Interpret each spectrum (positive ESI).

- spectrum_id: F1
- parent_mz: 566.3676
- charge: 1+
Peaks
86.097 / 0.064 <C5H12N+>
162.075 / 0.078 <C6H12NO4+>
530.348 / 0.103 <C31H48NO6+ loss of 2 H2O>
531.351 / 0.044
548.358 / 0.347 <C31H50NO7+ loss of H2O>
549.363 / 0.133
566.369 / 1.000 <precursor>
//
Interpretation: Tentative composition C31H52NO8+. Estimated probability 0.71. Elutes at 358 s.

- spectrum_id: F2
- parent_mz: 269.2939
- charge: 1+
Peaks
212.238 / 0.062
224.237 / 0.180 <C15H30N+ loss of C2H7N>
225.240 / 0.027
252.269 / 0.167 <C17H34N+ loss of NH3>
253.271 / 0.033
267.279 / 0.022
269.295 / 1.000 <precursor>
//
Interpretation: Ion C17H37N2+, likely [M+H]+ of C17H36N2; structure open. Estimated probability 0.96. Elutes at 368 s.
Structure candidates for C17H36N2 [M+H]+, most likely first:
  3-(azacyclopentadec-1-yl)propan-1-amine, NCCCN1CCCCCCCCCCCCCC1: 0.37
  CCCCCCCCCC=CCCCNCCCN (in silico): 0.06
  none of these: 0.57

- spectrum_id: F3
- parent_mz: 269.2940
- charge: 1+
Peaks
212.237 / 0.070 <C14H30N+ loss of C3H7N>
224.237 / 0.160 <C15H30N+ loss of C2H7N>
225.241 / 0.029
252.267 / 0.166 <C17H34N+ loss of NH3>
253.271 / 0.034
267.280 / 0.014
269.294 / 1.000 <precursor>
//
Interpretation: Ion C17H37N2+, likely [M+H]+ of C17H36N2; structure open. Estimated probability 0.96. Elutes at 371 s.
Structure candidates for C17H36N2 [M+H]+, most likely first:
  3-(azacyclopentadec-1-yl)propan-1-amine, NCCCN1CCCCCCCCCCCCCC1: 0.37
  CCCCCCCCCC=CCCCNCCCN (in silico): 0.06
  none of these: 0.57

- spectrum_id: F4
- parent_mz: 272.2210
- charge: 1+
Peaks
67.054 / 0.012
69.070 / 0.012
79.054 / 0.029 <C6H7+>
81.070 / 0.050 <C6H9+>
83.085 / 0.029 <C6H11+>
93.070 / 0.051 <C7H9+>
95.085 / 0.128 <C7H11+>
96.083 / 0.009
97.101 / 0.010
105.070 / 0.007
107.085 / 0.047 <C8H11+>
109.101 / 0.064 <C8H13+>
110.097 / 0.009
111.080 / 0.010
119.086 / 0.009
121.101 / 0.069 <C9H13+>
123.116 / 0.008
124.112 / 0.013
128.106 / 0.007
135.116 / 0.022 <C10H15+>
138.128 / 0.014 <C9H16N+>
139.111 / 0.012
142.122 / 0.014
149.095 / 0.010
177.163 / 0.023 <C13H21+ loss of C2H9NO3>
194.190 / 0.081 <C13H24N+ loss of C2H6O3>
195.194 / 0.011
212.200 / 0.340 <C13H26NO+ loss of C2H4O2>
213.204 / 0.045
225.239 / 0.007
237.184 / 0.008
254.211 / 0.066 <C15H28NO2+ loss of H2O>
255.214 / 0.012
270.298 / 0.042
272.221 / 1.000 <precursor>
//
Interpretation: Ion C15H30NO3+, likely [M+H]+ of C15H29NO3; structure open. Estimated probability 0.84. Elutes at 380 s.

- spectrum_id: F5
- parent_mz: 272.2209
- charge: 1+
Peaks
67.054 / 0.008
69.070 / 0.009
79.054 / 0.016 <C6H7+>
81.070 / 0.034 <C6H9+>
83.085 / 0.021 <C6H11+>
91.054 / 0.009
93.070 / 0.038 <C7H9+>
95.085 / 0.090 <C7H11+>
96.083 / 0.007
97.101 / 0.009
107.085 / 0.033 <C8H11+>
109.101 / 0.047 <C8H13+>
110.098 / 0.007
111.080 / 0.012
121.101 / 0.051 <C9H13+>
123.117 / 0.008
124.112 / 0.010
128.107 / 0.007
135.116 / 0.019 <C10H15+>
138.127 / 0.011
142.122 / 0.010
177.163 / 0.021 <C13H21+ loss of C2H9NO3>
194.190 / 0.067 <C13H24N+ loss of C2H6O3>
195.192 / 0.011
212.200 / 0.320 <C13H26NO+ loss of C2H4O2>
213.203 / 0.048
237.184 / 0.007
254.211 / 0.064 <C15H28NO2+ loss of H2O>
255.215 / 0.011
270.298 / 0.018
272.221 / 1.000 <precursor>
//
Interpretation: Ion C15H30NO3+, likely [M+H]+ of C15H29NO3; structure open. Estimated probability 0.84. Elutes at 383 s.

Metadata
Source: Discodermia (sponge)
Run details: method: C18 reversed phase, positive ESI, Bruker ImpactII Qq-TOF; material: frozen sponge tissue; extract: dichloromethane-methanol (1:1); setting: Solomon Islands
Project: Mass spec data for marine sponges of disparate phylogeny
